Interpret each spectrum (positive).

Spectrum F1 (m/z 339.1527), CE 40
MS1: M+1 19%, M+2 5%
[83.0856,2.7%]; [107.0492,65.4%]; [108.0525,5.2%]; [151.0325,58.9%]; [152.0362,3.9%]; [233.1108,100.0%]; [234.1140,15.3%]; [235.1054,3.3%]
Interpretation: C20H23N2OS+; most likely C20H22N2OS as [M+H]+. No structure assigned. Retention 514 s.
Annotated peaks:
  107.0492: C7H7O+
  151.0325: C7H7N2S+
  233.1108: C13H17N2S+

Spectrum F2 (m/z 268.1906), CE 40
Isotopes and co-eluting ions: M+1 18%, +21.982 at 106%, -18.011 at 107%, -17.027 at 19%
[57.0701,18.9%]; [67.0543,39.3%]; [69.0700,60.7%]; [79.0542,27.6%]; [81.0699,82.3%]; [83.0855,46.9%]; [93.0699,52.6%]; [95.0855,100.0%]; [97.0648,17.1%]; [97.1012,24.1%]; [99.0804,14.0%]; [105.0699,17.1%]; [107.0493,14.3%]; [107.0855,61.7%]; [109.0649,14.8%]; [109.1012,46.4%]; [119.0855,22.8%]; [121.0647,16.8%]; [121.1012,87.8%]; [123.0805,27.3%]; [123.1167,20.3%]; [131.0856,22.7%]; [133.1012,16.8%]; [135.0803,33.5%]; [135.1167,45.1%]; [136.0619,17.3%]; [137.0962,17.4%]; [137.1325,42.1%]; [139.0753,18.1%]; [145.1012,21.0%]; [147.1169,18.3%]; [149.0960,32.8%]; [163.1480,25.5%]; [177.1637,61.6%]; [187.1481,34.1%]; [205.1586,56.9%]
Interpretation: Ion formula C15H26NO3+; adduct and structure open. Retention 510 s.
Annotated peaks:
  57.0701: C4H9+
  67.0543: C5H7+
  69.0700: C5H9+
  79.0542: C6H7+
  81.0699: C6H9+
  83.0855: C6H11+
  93.0699: C7H9+
  95.0855: C7H11+
  97.0648: C6H9O+
  97.1012: C7H13+
  99.0804: C6H11O+
  105.0699: C8H9+
  107.0493: C7H7O+
  107.0855: C8H11+
  109.0649: C7H9O+
  109.1012: C8H13+
  119.0855: C9H11+
  121.0647: C8H9O+
  121.1012: C9H13+
  123.0805: C8H11O+
  123.1167: C9H15+
  131.0856: C10H11+
  133.1012: C10H13+
  135.0803: C9H11O+
  135.1167: C10H15+
  137.0962: C9H13O+
  137.1325: C10H17+
  139.0753: C8H11O2+
  145.1012: C11H13+
  147.1169: C11H15+
  149.0960: C10H13O+
  163.1480: C12H19+
  177.1637: C13H21+ loss of C2H5NO3
  187.1481: C14H19+ loss of CH7NO3
  205.1586: C14H21O+ loss of CH5NO2

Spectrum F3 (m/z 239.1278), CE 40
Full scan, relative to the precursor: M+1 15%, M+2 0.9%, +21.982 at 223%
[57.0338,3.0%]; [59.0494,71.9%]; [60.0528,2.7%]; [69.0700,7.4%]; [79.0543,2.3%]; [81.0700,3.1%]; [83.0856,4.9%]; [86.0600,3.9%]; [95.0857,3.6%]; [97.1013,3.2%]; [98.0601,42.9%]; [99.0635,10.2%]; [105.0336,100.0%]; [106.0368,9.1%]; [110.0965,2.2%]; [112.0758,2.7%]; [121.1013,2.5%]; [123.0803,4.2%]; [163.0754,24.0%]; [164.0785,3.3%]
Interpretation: C13H19O4+; most likely C13H18O4 as [M+H]+. No structure assigned. Likely class: Benzene and substituted derivatives. Retention 519 s.
Annotated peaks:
  59.0494: C3H7O+
  69.0700: C5H9+
  83.0856: C6H11+
  105.0336: C7H5O+
  123.0803: C8H11O+
  163.0754: C10H11O2+ loss of C3H8O2

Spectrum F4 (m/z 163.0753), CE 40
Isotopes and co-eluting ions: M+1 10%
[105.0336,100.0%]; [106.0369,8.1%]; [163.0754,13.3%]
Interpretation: Ion formula C10H11O2+; adduct and structure open. Retention 518 s.
Annotated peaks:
  105.0336: C7H5O+ loss of C3H6O
  163.0754: C10H11O2+ (precursor)
Candidates, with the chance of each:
  Allyl benzoate, C=CCOC(=O)c1ccccc1 as [M+H]+: 0.21
  Benzoylacetone, CC(=O)CC(=O)c1ccccc1 as [M+H]+: 0.11
  3-hydroxypropyl benzoate, O=C(OCCCO)c1ccccc1 as [M+H-H2O]+: 0.06
  not listed: 0.62

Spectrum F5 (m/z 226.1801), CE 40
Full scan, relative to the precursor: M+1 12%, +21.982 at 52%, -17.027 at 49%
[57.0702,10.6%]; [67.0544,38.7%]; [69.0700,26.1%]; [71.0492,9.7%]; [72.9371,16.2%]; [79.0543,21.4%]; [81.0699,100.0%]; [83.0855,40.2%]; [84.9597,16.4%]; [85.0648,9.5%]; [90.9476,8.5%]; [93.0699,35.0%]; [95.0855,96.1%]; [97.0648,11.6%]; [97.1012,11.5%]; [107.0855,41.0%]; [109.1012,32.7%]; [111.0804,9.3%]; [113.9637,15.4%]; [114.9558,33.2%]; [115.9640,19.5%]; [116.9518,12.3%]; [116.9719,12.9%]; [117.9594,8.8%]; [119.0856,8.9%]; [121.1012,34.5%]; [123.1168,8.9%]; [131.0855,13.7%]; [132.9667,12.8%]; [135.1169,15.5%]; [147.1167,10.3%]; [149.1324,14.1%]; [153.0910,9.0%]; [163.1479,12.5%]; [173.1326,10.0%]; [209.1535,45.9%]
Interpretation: Ion formula C13H24NO2+; adduct and structure open. Retention 510 s.
Annotated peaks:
  57.0702: C4H9+
  67.0544: C5H7+
  69.0700: C5H9+
  71.0492: C4H7O+
  79.0543: C6H7+
  81.0699: C6H9+
  83.0855: C6H11+
  85.0648: C5H9O+
  93.0699: C7H9+
  95.0855: C7H11+
  97.0648: C6H9O+
  97.1012: C7H13+
  107.0855: C8H11+
  109.1012: C8H13+
  111.0804: C7H11O+
  119.0856: C9H11+
  121.1012: C9H13+
  123.1168: C9H15+
  131.0855: C10H11+ loss of C3H13NO2
  135.1169: C10H15+ loss of C3H9NO2
  147.1167: C11H15+ loss of C2H9NO2
  149.1324: C11H17+ loss of C2H7NO2
  153.0910: C9H13O2+ loss of C4H11N
  163.1479: C12H19+ loss of CH5NO2
  173.1326: C13H17+ loss of 2 H2O + NH3
  209.1535: C13H21O2+ loss of NH3

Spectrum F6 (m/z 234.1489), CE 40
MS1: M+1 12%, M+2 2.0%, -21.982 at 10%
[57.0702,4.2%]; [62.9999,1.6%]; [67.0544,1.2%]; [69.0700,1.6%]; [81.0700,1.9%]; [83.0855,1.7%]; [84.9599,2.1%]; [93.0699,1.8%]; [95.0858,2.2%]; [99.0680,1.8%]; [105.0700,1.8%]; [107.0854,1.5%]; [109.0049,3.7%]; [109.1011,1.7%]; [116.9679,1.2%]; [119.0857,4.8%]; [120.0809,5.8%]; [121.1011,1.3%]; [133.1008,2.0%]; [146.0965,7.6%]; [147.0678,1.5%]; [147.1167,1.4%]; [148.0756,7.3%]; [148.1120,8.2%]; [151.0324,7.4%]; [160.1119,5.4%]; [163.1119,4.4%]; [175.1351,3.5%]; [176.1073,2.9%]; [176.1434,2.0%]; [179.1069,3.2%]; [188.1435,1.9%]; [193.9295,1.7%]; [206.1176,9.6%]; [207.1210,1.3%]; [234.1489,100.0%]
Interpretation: Formula C14H19NO2, ion [M+H]+. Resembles Metolachlor morpholinone (CCc1cccc(C)c1N1C(=O)COCC1C) but not peak for peak; possibly an isomer. Belongs to Oxazinanes. Retention 516 s.
Annotated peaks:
  119.0857: C9H11+
  120.0809: C8H10N+
  146.0965: C10H12N+ loss of C4H8O2
  147.0678: C9H9NO+•
  148.0756: C9H10NO+ loss of C5H10O
  148.1120: C10H14N+ loss of C4H6O2
  160.1119: C11H14N+ loss of C3H6O2
  175.1351: C12H17N+•
  176.1073: C11H14NO+ loss of C3H6O
  176.1434: C12H18N+ loss of C2H2O2
  188.1435: C13H18N+ loss of CH2O2
  206.1176: C12H16NO2+ loss of C2H4
  234.1489: C14H20NO2+ (precursor)

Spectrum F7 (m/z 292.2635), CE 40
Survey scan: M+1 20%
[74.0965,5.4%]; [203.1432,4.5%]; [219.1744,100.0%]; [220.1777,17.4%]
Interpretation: Ion formula C19H34NO+; adduct and structure open. Likely class: Benzene and substituted derivatives. Retention 515 s.
Annotated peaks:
  74.0965: C4H12N+
  219.1744: C15H23O+ loss of C4H11N

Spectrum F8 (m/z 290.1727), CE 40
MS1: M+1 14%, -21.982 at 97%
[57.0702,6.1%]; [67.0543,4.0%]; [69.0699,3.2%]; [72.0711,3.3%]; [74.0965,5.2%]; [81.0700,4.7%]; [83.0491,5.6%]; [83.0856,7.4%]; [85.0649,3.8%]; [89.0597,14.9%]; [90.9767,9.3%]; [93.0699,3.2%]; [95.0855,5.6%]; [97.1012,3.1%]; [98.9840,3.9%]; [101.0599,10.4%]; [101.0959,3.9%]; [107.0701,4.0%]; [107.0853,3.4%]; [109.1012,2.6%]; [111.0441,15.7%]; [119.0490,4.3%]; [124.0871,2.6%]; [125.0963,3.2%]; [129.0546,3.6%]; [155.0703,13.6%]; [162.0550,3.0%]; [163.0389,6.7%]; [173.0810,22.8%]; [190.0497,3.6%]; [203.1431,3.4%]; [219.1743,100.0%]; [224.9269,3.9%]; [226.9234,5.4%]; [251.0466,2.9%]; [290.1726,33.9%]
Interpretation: Ion formula C15H25NNaO3+; adduct and structure open. Another ion of the same compound would help confirm this. Retention 511 s.
Annotated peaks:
  57.0702: C4H9+
  67.0543: C5H7+
  74.0965: C4H12N+
  81.0700: C6H9+
  83.0491: C5H7O+
  83.0856: C6H11+
  95.0855: C7H11+
  101.0599: C5H9O2+
  111.0441: C6H7O2+
  119.0490: C8H7O+
  155.0703: C8H11O3+
  173.0810: C9H12NNaO+•
  219.1743: C15H23O+ loss of H2NNaO2
  290.1726: C15H25NNaO3+ (precursor)

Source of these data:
Organism: Caenorhabditis elegans
Treatment: heat shock
Method: positive mode
Extract: Unfractionated
Data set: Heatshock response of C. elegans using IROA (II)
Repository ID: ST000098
